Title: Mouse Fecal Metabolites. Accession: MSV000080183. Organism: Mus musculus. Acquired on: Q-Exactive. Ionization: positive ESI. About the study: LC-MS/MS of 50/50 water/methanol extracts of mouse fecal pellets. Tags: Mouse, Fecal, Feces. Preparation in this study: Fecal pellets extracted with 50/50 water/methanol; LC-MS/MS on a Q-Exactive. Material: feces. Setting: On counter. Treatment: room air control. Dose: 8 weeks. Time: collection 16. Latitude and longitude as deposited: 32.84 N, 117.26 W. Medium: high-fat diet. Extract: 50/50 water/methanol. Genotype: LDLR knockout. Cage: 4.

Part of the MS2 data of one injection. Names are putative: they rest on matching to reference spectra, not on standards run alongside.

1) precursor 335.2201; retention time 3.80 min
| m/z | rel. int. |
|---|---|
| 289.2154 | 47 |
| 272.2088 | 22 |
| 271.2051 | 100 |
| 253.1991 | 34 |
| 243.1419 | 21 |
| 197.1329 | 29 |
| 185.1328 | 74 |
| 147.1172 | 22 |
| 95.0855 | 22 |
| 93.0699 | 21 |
Composition C20H31O4+; not identified further. Estimated probability 1.00.
Peak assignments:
- m/z 93.0699 C7H9+
- m/z 95.0855 C7H11+
- m/z 147.1172 C11H15+
- m/z 185.1328 C14H17+
- m/z 271.2051 C19H27O+ loss of CH2O2 + H2O
- m/z 289.2154 C19H29O2+ loss of CH2O2

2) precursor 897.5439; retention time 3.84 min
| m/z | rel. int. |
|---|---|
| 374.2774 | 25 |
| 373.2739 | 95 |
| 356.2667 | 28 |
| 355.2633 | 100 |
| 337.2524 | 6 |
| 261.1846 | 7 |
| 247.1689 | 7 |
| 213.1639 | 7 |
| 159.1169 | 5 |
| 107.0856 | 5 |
Not annotated.

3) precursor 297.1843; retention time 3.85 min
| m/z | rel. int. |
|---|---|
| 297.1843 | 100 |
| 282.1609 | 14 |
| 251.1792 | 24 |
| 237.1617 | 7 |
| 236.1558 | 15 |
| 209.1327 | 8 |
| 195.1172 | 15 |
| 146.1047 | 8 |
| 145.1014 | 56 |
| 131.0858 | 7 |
Composition C20H25O2+; not identified further. Estimated probability 1.00.
Peak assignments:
- m/z 131.0858 C10H11+
- m/z 145.1014 C11H13+
- m/z 195.1172 C15H15+
- m/z 209.1327 C16H17+ loss of C4H8O2
- m/z 236.1558 C18H20+•
- m/z 251.1792 C19H23+ loss of CH2O2
- m/z 282.1609 C19H22O2+•
- m/z 297.1843 C20H25O2+ (precursor)

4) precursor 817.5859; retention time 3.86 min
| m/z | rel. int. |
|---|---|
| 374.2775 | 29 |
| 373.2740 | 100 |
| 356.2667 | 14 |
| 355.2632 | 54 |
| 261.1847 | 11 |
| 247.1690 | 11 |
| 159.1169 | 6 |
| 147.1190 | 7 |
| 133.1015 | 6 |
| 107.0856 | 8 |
Composition C48H81O10+; not identified further. Class: Steroids and steroid derivatives. Estimated probability 1.00.
Peak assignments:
- m/z 107.0856 C8H11+
- m/z 133.1015 C10H13+
- m/z 159.1169 C12H15+
- m/z 247.1690 C16H23O2+
- m/z 261.1847 C17H25O2+
- m/z 355.2632 C24H35O2+
- m/z 373.2740 C24H37O3+
Possible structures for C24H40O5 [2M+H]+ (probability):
- cholic acid, CC(CCC(=O)O)C1CCC2C3C(O)CC4CC(O)CCC4(C)C3CC(O)C12C 0.30
- none of these 0.70

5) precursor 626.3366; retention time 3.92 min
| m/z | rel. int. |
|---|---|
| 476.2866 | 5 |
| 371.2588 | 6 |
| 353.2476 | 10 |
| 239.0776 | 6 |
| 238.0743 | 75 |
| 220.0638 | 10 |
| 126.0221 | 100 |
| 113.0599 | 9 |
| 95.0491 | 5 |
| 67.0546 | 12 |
Unassigned.

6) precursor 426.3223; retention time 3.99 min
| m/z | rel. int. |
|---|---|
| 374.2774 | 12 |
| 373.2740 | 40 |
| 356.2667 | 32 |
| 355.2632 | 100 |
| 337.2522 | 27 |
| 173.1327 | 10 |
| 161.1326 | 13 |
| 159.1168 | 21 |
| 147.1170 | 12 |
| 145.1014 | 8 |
[M+NH4]+ of C24H40O5: cholic acid, CC(CCC(=O)O)C1CCC2C3C(O)CC4CC(O)CCC4(C)C3CC(O)C12C, or an isomer much like it. Estimated probability 0.97.
Peak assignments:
- m/z 145.1014 C11H13+
- m/z 147.1170 C11H15+
- m/z 159.1168 C12H15+
- m/z 161.1326 C12H17+
- m/z 173.1327 C13H17+
- m/z 337.2522 C24H33O+ loss of H11NO4
- m/z 355.2632 C24H35O2+ loss of H9NO3
- m/z 373.2740 C24H37O3+ loss of 2 H2O + NH3
Possible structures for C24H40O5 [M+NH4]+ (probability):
- cholic acid, CC(CCC(=O)O)C1CCC2C3C(O)CC4CC(O)CCC4(C)C3CC(O)C12C 0.44
- Muricholic acid, CC(CCC(=O)O)C1CCC2C3C(O)C(O)C4CC(O)CCC4(C)C3CCC12C 0.10
- CC(CCC(=O)O)C1C(O)CC2C3C(O)CC4CCCCC4(C)C3CC(O)C21C 0.07
- CC(CCC(=O)O)C1CC(O)C2C3CCC4CC(O)CCC4(C)C3C(O)CC12C 0.05
- 1,3,12-Trihydroxycholan-24-oic acid, CC(CCC(=O)O)C1CCC2C3CCC4CC(O)CC(O)C4(C)C3CC(O)C12C 0.04
- none of these 0.30

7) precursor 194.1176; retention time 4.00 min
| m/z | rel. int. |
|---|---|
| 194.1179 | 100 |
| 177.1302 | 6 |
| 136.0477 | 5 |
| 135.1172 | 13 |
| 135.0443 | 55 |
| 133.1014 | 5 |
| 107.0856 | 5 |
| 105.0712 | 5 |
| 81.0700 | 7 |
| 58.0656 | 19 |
Composition C11H16NO2+; not identified further. Estimated probability 1.00.
Peak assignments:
- m/z 58.0656 C3H8N+
- m/z 81.0700 C6H9+
- m/z 107.0856 C8H11+ loss of C3H5NO2
- m/z 133.1014 C10H13+ loss of CH3NO2
- m/z 135.0443 C8H7O2+ loss of C3H9N
- m/z 135.1172 C10H15+ loss of CHNO2
- m/z 194.1179 C11H16NO2+ (precursor)
Possible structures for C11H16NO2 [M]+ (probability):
- (4-carboxyphenyl)methyl-trimethylazanium, C[N+](C)(C)Cc1ccc(C(=O)O)cc1 0.30
- none of these 0.70

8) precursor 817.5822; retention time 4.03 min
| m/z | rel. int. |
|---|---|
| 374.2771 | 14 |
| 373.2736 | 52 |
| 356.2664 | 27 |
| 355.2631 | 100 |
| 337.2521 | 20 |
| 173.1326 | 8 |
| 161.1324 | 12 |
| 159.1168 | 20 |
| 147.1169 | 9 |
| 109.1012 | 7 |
Composition C48H81O10+; not identified further. Estimated probability 1.00.
Peak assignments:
- m/z 109.1012 C8H13+
- m/z 147.1169 C11H15+
- m/z 159.1168 C12H15+
- m/z 161.1324 C12H17+
- m/z 173.1326 C13H17+
- m/z 337.2521 C24H33O+
- m/z 355.2631 C24H35O2+
- m/z 373.2736 C24H37O3+
Possible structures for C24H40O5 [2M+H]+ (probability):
- Muricholic acid, CC(CCC(=O)O)C1CCC2C3C(O)C(O)C4CC(O)CCC4(C)C3CCC12C 0.30
- none of these 0.70

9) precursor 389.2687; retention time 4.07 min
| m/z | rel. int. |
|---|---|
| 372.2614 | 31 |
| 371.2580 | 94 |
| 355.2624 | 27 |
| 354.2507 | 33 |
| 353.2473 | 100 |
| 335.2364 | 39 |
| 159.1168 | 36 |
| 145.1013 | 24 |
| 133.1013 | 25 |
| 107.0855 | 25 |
Composition C24H37O4+; not identified further. Class: Steroids and steroid derivatives. Estimated probability 1.00.
Peak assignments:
- m/z 107.0855 C8H11+
- m/z 133.1013 C10H13+
- m/z 145.1013 C11H13+
- m/z 159.1168 C12H15+
- m/z 335.2364 C24H31O+ loss of 3 H2O
- m/z 353.2473 C24H33O2+ loss of 2 H2O
- m/z 371.2580 C24H35O3+ loss of H2O

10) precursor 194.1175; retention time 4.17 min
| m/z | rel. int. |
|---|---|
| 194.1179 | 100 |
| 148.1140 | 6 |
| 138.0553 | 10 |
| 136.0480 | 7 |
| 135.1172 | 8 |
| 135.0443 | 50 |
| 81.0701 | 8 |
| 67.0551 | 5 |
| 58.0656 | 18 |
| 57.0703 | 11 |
Composition C11H16NO2+; not identified further. Estimated probability 0.99.
Peak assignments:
- m/z 57.0703 C4H9+
- m/z 58.0656 C3H8N+
- m/z 67.0551 C5H7+
- m/z 81.0701 C6H9+
- m/z 135.0443 C8H7O2+ loss of C3H9N
- m/z 135.1172 C10H15+ loss of CHNO2
- m/z 138.0553 C7H8NO2+ loss of C4H8
- m/z 194.1179 C11H16NO2+ (precursor)

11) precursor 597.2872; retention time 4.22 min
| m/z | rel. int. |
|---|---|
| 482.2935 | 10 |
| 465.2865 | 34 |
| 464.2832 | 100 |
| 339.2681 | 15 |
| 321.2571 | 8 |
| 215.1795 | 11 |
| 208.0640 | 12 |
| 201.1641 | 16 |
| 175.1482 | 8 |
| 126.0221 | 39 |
[M+NH4]+ of C26H45NO9S2: Taurochenodeoxycholic acid 3-sulfate, CC(CCC(=O)NCCS(=O)(=O)O)C1CCC2C3C(O)CC4CC(OS(=O)(=O)O)CCC4(C)C3CCC12C, or an isomer much like it. Class: Steroids and steroid derivatives. Estimated probability 0.91.
Peak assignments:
- m/z 126.0221 C2H8NO3S+
- m/z 175.1482 C13H19+
- m/z 201.1641 C15H21+
- m/z 208.0640 C7H14NO4S+
- m/z 215.1795 C16H23+
- m/z 339.2681 C24H35O+
Possible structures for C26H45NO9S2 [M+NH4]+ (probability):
- Taurochenodeoxycholic acid 3-sulfate, CC(CCC(=O)NCCS(=O)(=O)O)C1CCC2C3C(O)CC4CC(OS(=O)(=O)O)CCC4(C)C3CCC12C 0.38
- Taurochenodeoxycholic acid 7-sulfate, CC(CCC(=O)NCCS(=O)(=O)O)C1CCC2C3C(OS(=O)(=O)O)CC4CC(O)CCC4(C)C3CCC12C 0.12
- taurodeoxycholic acid 3-sulfate, CC(CCC(=O)NCCS(=O)(=O)O)C1CCC2C3CCC4CC(OS(=O)(=O)O)CCC4(C)C3CC(O)C12C 0.09
- none of these 0.41

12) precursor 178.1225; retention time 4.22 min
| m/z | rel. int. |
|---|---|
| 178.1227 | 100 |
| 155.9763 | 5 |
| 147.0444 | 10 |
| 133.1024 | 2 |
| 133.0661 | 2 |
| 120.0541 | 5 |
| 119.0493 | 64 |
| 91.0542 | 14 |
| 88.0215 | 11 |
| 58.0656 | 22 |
Composition C11H16NO+; not identified further. Estimated probability 1.00.
Peak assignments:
- m/z 58.0656 C3H8N+
- m/z 91.0542 C7H7+ loss of C4H9NO
- m/z 119.0493 C8H7O+ loss of C3H9N
- m/z 178.1227 C11H16NO+ (precursor)
Possible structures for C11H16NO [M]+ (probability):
- (3-formylphenyl)methyl-trimethylazanium, C[N+](C)(C)Cc1cccc(C=O)c1 0.28
- (2-formylphenyl)methyl-trimethylazanium, C[N+](C)(C)Cc1ccccc1C=O 0.27
- trimethyl(phenacyl)azanium, C[N+](C)(C)CC(=O)c1ccccc1 0.16
- (4-formylphenyl)methyl-trimethylazanium, C[N+](C)(C)Cc1ccc(C=O)cc1 0.04
- none of these 0.25

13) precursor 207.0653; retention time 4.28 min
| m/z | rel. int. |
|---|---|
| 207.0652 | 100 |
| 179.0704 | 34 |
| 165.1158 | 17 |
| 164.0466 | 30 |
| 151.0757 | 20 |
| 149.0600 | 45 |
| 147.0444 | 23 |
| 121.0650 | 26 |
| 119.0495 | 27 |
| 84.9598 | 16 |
Composition C11H11O4+; not identified further. Estimated probability 1.00.
Peak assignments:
- m/z 119.0495 C8H7O+ loss of C3H4O3
- m/z 121.0650 C8H9O+ loss of C3H2O3
- m/z 147.0444 C9H7O2+ loss of C2H4O2
- m/z 149.0600 C9H9O2+ loss of C2H2O2
- m/z 151.0757 C9H11O2+ loss of C2O2
- m/z 164.0466 C9H8O3+•
- m/z 179.0704 C10H11O3+ loss of CO
- m/z 207.0652 C11H11O4+ (precursor)
Possible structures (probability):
- 4-(hydroxymethyl)-5,7-dimethoxy-3H-2-benzofuran-1-one, COc1cc(OC)c2c(c1CO)COC2=O as [M+H-H2O]+ 0.07
- 5,7-dimethoxy-1-benzofuran-2-carbaldehyde, COc1cc(OC)c2oc(C=O)cc2c1 as [M+H]+ 0.04
- none of these 0.89

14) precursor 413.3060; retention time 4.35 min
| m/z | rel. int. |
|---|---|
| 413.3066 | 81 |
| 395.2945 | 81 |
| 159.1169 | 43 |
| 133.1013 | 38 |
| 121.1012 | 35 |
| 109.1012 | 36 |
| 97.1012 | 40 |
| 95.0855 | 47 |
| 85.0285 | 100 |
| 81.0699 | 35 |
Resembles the [M+H-H2O]+ spectrum of 9-acetyl-17-hydroxy-10,14-dimethyl-20-oxahexacyclo[11.9.0.0<2,10>.0<4,9>.0<14, 19>.0<19,21>]docosane (CC(=O)C12CCCCC1CC1C3CC4OC45CC(O)CCC5(C)C3CCC12C, m/z 369.2788); the precursor differs by +C2H4O. That gives C27H41O3+. The scaffold is a hypothesis.
Peak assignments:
- m/z 81.0699 C6H9+
- m/z 95.0855 C7H11+
- m/z 109.1012 C8H13+
- m/z 121.1012 C9H13+
- m/z 133.1013 C10H13+
- m/z 159.1169 C12H15+
- m/z 395.2945 C27H39O2+ loss of H2O
- m/z 413.3066 C27H41O3+ (precursor)

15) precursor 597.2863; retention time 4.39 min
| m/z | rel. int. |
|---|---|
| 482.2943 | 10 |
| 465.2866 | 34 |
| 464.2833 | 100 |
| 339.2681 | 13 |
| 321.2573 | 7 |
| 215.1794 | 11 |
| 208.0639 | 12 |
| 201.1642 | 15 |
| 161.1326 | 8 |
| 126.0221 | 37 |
[M+NH4]+ of C26H45NO9S2: Taurochenodeoxycholic acid 3-sulfate, CC(CCC(=O)NCCS(=O)(=O)O)C1CCC2C3C(O)CC4CC(OS(=O)(=O)O)CCC4(C)C3CCC12C, or an isomer much like it. Estimated probability 0.91.
Peak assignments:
- m/z 126.0221 C2H8NO3S+
- m/z 161.1326 C12H17+
- m/z 201.1642 C15H21+
- m/z 208.0639 C7H14NO4S+
- m/z 215.1794 C16H23+
- m/z 339.2681 C24H35O+
- m/z 482.2943 C23H48NO5S2+
Possible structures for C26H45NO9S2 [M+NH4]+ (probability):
- Taurochenodeoxycholic acid 3-sulfate, CC(CCC(=O)NCCS(=O)(=O)O)C1CCC2C3C(O)CC4CC(OS(=O)(=O)O)CCC4(C)C3CCC12C 0.38
- Taurochenodeoxycholic acid 7-sulfate, CC(CCC(=O)NCCS(=O)(=O)O)C1CCC2C3C(OS(=O)(=O)O)CC4CC(O)CCC4(C)C3CCC12C 0.12
- taurodeoxycholic acid 3-sulfate, CC(CCC(=O)NCCS(=O)(=O)O)C1CCC2C3CCC4CC(OS(=O)(=O)O)CCC4(C)C3CC(O)C12C 0.09
- none of these 0.41

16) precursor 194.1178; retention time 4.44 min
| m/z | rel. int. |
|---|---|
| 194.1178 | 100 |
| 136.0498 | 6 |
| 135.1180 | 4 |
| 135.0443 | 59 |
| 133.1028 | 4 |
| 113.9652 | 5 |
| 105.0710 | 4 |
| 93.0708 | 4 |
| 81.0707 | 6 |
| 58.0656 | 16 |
Composition C11H16NO2+; not identified further. Estimated probability 1.00.
Peak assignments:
- m/z 58.0656 C3H8N+
- m/z 81.0707 C6H9+
- m/z 93.0708 C7H9+
- m/z 105.0710 C8H9+ loss of C3H7NO2
- m/z 135.0443 C8H7O2+ loss of C3H9N
- m/z 135.1180 C10H15+ loss of CHNO2
- m/z 194.1178 C11H16NO2+ (precursor)
Possible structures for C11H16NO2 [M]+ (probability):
- (4-carboxyphenyl)methyl-trimethylazanium, C[N+](C)(C)Cc1ccc(C(=O)O)cc1 0.30
- none of these 0.70

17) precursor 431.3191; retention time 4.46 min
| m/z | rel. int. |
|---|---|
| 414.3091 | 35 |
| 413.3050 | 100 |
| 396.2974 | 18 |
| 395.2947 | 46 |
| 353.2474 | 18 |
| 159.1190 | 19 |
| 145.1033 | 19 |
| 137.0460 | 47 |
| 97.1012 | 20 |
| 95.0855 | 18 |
Composition C27H43O4+; not identified further. Class: Steroids and steroid derivatives. Estimated probability 1.00.
Peak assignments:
- m/z 95.0855 C7H11+
- m/z 97.1012 C7H13+
- m/z 353.2474 C24H33O2+ loss of C3H10O2
- m/z 395.2947 C27H39O2+ loss of 2 H2O
- m/z 413.3050 C27H41O3+ loss of H2O

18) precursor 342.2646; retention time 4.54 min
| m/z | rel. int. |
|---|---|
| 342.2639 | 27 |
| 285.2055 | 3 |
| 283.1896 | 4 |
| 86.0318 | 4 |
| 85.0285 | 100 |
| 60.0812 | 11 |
[M+H]+ of CAR 12:1, C19H35NO4 (rule-based lipid annotation).
Peak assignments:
- m/z 60.0812 C3H10N+
- m/z 85.0285 C4H5O2+
- m/z 283.1896 C16H27O4+ loss of C3H9N
- m/z 342.2639 C19H36NO4+ (precursor)

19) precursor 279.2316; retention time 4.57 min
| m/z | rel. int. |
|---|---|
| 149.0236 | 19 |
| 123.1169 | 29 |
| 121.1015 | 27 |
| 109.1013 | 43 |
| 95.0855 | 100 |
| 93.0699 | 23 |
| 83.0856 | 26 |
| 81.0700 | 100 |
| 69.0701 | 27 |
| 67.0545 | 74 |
Composition C18H31O2+; not identified further. Class: Fatty Acyls. Estimated probability 1.00.
Peak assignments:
- m/z 67.0545 C5H7+
- m/z 69.0701 C5H9+
- m/z 81.0700 C6H9+
- m/z 83.0856 C6H11+
- m/z 93.0699 C7H9+
- m/z 95.0855 C7H11+
- m/z 109.1013 C8H13+
- m/z 121.1015 C9H13+
- m/z 123.1169 C9H15+

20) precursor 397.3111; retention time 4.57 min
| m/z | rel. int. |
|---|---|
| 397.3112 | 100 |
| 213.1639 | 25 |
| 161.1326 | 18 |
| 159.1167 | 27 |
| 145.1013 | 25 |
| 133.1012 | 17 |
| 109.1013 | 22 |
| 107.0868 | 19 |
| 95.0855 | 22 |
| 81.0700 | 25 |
Composition C27H41O2+; not identified further. Estimated probability 1.00.
Peak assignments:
- m/z 81.0700 C6H9+
- m/z 95.0855 C7H11+
- m/z 109.1013 C8H13+
- m/z 133.1012 C10H13+
- m/z 145.1013 C11H13+
- m/z 159.1167 C12H15+
- m/z 161.1326 C12H17+
- m/z 213.1639 C16H21+
- m/z 397.3112 C27H41O2+ (precursor)

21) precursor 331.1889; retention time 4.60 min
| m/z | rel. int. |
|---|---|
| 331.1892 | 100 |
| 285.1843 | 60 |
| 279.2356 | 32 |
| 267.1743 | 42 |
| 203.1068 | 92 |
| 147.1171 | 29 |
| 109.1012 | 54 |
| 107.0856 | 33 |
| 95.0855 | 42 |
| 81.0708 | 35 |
Composition C20H27O4+; not identified further. Estimated probability 0.96.
Peak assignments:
- m/z 81.0708 C6H9+
- m/z 95.0855 C7H11+
- m/z 107.0856 C8H11+
- m/z 109.1012 C8H13+
- m/z 147.1171 C11H15+
- m/z 203.1068 C13H15O2+
- m/z 267.1743 C19H23O+ loss of CH2O2 + H2O
- m/z 285.1843 C19H25O2+ loss of CH2O2
- m/z 331.1892 C20H27O4+ (precursor)

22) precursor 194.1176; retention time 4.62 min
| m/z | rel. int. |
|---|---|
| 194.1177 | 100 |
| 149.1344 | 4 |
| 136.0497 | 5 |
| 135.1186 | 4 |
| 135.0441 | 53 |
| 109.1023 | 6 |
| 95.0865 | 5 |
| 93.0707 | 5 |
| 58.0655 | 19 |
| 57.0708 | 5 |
Composition C11H16NO2+; not identified further. Estimated probability 1.00.
Peak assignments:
- m/z 57.0708 C4H9+
- m/z 58.0655 C3H8N+
- m/z 93.0707 C7H9+
- m/z 95.0865 C7H11+ loss of C4H5NO2
- m/z 109.1023 C8H13+ loss of C3H3NO2
- m/z 135.0441 C8H7O2+ loss of C3H9N
- m/z 194.1177 C11H16NO2+ (precursor)
Possible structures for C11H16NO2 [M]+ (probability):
- (4-carboxyphenyl)methyl-trimethylazanium, C[N+](C)(C)Cc1ccc(C(=O)O)cc1 0.30
- none of these 0.70

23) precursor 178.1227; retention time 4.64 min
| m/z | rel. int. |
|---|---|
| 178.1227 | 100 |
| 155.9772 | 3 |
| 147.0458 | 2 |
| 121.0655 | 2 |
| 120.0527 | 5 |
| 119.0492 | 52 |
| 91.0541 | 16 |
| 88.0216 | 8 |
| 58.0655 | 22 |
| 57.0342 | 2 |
Composition C11H16NO+; not identified further. Estimated probability 1.00.
Peak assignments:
- m/z 58.0655 C3H8N+
- m/z 91.0541 C7H7+ loss of C4H9NO
- m/z 119.0492 C8H7O+ loss of C3H9N
- m/z 178.1227 C11H16NO+ (precursor)
Possible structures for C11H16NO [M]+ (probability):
- (3-formylphenyl)methyl-trimethylazanium, C[N+](C)(C)Cc1cccc(C=O)c1 0.28
- (2-formylphenyl)methyl-trimethylazanium, C[N+](C)(C)Cc1ccccc1C=O 0.27
- trimethyl(phenacyl)azanium, C[N+](C)(C)CC(=O)c1ccccc1 0.16
- (4-formylphenyl)methyl-trimethylazanium, C[N+](C)(C)Cc1ccc(C=O)cc1 0.04
- none of these 0.25

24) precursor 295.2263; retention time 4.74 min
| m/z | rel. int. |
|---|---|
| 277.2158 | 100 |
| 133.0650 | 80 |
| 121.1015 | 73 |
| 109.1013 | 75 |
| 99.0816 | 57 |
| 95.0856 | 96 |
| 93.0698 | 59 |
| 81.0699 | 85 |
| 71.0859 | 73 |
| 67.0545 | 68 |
Ion C18H31O3+, likely [M+H]+ of C18H30O3; structure open. Estimated probability 0.89.
Peak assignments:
- m/z 67.0545 C5H7+
- m/z 71.0859 C5H11+
- m/z 81.0699 C6H9+
- m/z 93.0698 C7H9+
- m/z 95.0856 C7H11+
- m/z 99.0816 C6H11O+
- m/z 109.1013 C8H13+
- m/z 121.1015 C9H13+
- m/z 133.0650 C9H9O+
- m/z 277.2158 C18H29O2+ loss of H2O

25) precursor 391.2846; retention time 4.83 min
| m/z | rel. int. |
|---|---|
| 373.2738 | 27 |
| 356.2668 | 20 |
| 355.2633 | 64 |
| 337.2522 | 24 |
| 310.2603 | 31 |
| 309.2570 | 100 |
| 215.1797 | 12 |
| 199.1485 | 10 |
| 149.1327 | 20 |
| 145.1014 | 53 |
C24H38O4, seen as [M+H]+. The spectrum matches 12-Ketolithocholic acid, CC(CCC(=O)O)C1CCC2C3CCC4CC(O)CCC4(C)C3CC(=O)C12C (MSI level 2).
Peak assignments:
- m/z 145.1014 C11H13+
- m/z 149.1327 C11H17+
- m/z 199.1485 C15H19+
- m/z 215.1797 C16H23+
- m/z 309.2570 C23H33+ loss of CH6O4
- m/z 337.2522 C24H33O+ loss of 3 H2O
- m/z 355.2633 C24H35O2+ loss of 2 H2O
- m/z 373.2738 C24H37O3+ loss of H2O

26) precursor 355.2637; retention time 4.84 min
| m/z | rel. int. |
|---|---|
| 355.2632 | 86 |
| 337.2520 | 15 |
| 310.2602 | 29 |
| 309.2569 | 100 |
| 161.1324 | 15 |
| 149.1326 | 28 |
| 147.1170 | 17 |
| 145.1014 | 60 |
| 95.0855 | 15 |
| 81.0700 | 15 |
Composition C24H35O2+; not identified further. May be an in-source fragment. Estimated probability 1.00.
Peak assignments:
- m/z 81.0700 C6H9+
- m/z 95.0855 C7H11+
- m/z 145.1014 C11H13+
- m/z 147.1170 C11H15+
- m/z 149.1326 C11H17+
- m/z 161.1324 C12H17+
- m/z 309.2569 C23H33+ loss of CH2O2
- m/z 337.2520 C24H33O+ loss of H2O
- m/z 355.2632 C24H35O2+ (precursor)

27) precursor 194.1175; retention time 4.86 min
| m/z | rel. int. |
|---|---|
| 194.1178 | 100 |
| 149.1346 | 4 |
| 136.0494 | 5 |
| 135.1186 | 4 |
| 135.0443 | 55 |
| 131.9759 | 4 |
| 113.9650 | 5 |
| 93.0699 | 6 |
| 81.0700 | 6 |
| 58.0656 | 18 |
Composition C11H16NO2+; not identified further. Estimated probability 1.00.
Peak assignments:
- m/z 58.0656 C3H8N+
- m/z 81.0700 C6H9+
- m/z 93.0699 C7H9+
- m/z 135.0443 C8H7O2+ loss of C3H9N
- m/z 194.1178 C11H16NO2+ (precursor)
Possible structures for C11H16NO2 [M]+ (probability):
- (4-carboxyphenyl)methyl-trimethylazanium, C[N+](C)(C)Cc1ccc(C(=O)O)cc1 0.30
- none of these 0.70

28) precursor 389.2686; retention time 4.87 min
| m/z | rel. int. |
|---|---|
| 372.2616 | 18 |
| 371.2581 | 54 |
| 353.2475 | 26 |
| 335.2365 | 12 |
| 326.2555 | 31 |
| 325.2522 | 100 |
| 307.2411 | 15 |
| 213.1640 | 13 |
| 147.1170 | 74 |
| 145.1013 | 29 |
Composition C24H37O4+; not identified further. Estimated probability 1.00.
Peak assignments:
- m/z 145.1013 C11H13+
- m/z 147.1170 C11H15+
- m/z 213.1640 C16H21+
- m/z 307.2411 C23H31+ loss of CH6O4
- m/z 325.2522 C23H33O+ loss of CH2O2 + H2O
- m/z 335.2365 C24H31O+ loss of 3 H2O
- m/z 353.2475 C24H33O2+ loss of 2 H2O
- m/z 371.2581 C24H35O3+ loss of H2O

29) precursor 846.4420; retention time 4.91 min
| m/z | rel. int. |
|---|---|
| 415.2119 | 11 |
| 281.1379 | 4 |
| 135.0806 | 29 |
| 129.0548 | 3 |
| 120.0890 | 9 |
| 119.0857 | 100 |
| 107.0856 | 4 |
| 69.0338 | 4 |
No confident match or formula.

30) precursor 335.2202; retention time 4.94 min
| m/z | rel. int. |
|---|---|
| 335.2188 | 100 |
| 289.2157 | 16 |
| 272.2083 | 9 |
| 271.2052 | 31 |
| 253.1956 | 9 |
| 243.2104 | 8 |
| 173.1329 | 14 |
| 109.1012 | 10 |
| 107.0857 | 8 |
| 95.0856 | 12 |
No annotation.
